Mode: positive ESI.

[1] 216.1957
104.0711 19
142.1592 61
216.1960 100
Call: Likely formula C12H25NO2 ([M+H]+, ion C12H26NO2+). Estimated probability 0.97. tR 873 s.
Peak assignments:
- m/z 104.0711 C4H10NO2+ (loss of C8H16)
- m/z 142.1592 C9H20N+ (loss of C3H6O2)
- m/z 216.1960 precursor

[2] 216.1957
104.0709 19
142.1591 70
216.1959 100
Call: Likely formula C12H25NO2 ([M+H]+, ion C12H26NO2+). Likely class: Carboxylic acids and derivatives. Estimated probability 0.97. tR 868 s.
Peak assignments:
- m/z 104.0709 C4H10NO2+ (loss of C8H16)
- m/z 142.1591 C9H20N+ (loss of C3H6O2)
- m/z 216.1959 precursor

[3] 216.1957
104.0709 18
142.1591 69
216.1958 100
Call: Likely formula C12H25NO2 ([M+H]+, ion C12H26NO2+). Likely class: Carboxylic acids and derivatives. Estimated probability 0.99. tR 857 s.
Peak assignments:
- m/z 104.0709 C4H10NO2+ (loss of C8H16)
- m/z 142.1591 C9H20N+ (loss of C3H6O2)
- m/z 216.1958 precursor

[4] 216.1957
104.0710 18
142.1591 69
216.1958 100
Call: Likely formula C12H25NO2 ([M+H]+, ion C12H26NO2+). Likely class: Carboxylic acids and derivatives. Estimated probability 0.99. tR 895 s.
Peak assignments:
- m/z 104.0710 C4H10NO2+ (loss of C8H16)
- m/z 142.1591 C9H20N+ (loss of C3H6O2)
- m/z 216.1958 precursor

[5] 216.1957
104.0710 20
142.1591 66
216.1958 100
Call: Composition C12H26NO2+; not identified further. Estimated probability 1.00. tR 863 s.
Peak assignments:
- m/z 104.0710 C4H10NO2+ (loss of C8H16)
- m/z 142.1591 C9H20N+ (loss of C3H6O2)
- m/z 216.1958 precursor

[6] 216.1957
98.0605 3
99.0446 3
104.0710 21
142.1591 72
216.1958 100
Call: Likely formula C12H25NO2 ([M+H]+, ion C12H26NO2+). Likely class: Carboxylic acids and derivatives. Estimated probability 0.98. tR 900 s.
Peak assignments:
- m/z 98.0605 C5H8NO+ (loss of C7H18O)
- m/z 99.0446 C5H7O2+ (loss of C7H19N)
- m/z 104.0710 C4H10NO2+ (loss of C8H16)
- m/z 142.1591 C9H20N+ (loss of C3H6O2)
- m/z 216.1958 precursor

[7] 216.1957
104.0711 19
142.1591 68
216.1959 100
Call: Likely formula C12H25NO2 ([M+H]+, ion C12H26NO2+). Likely class: Carboxylic acids and derivatives. Estimated probability 0.99. tR 884 s.
Peak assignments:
- m/z 104.0711 C4H10NO2+ (loss of C8H16)
- m/z 142.1591 C9H20N+ (loss of C3H6O2)
- m/z 216.1959 precursor

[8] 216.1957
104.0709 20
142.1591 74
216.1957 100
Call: Composition C12H26NO2+; not identified further. Likely class: Carboxylic acids and derivatives. Estimated probability 1.00. tR 889 s.
Peak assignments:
- m/z 104.0709 C4H10NO2+ (loss of C8H16)
- m/z 142.1591 C9H20N+ (loss of C3H6O2)
- m/z 216.1957 precursor

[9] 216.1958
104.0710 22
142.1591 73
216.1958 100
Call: Likely formula C12H25NO2 ([M+H]+, ion C12H26NO2+). Likely class: Carboxylic acids and derivatives. Estimated probability 0.93. tR 879 s.
Ranked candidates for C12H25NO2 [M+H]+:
- ethyl 2-(octylamino)acetate, CCCCCCCCNCC(=O)OCC (15%)
- something else (85%)
Peak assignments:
- m/z 104.0710 C4H10NO2+ (loss of C8H16)
- m/z 142.1591 C9H20N+ (loss of C3H6O2)
- m/z 216.1958 precursor

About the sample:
Source given for the study: environmental samples
Instrument: Q Exactive
Study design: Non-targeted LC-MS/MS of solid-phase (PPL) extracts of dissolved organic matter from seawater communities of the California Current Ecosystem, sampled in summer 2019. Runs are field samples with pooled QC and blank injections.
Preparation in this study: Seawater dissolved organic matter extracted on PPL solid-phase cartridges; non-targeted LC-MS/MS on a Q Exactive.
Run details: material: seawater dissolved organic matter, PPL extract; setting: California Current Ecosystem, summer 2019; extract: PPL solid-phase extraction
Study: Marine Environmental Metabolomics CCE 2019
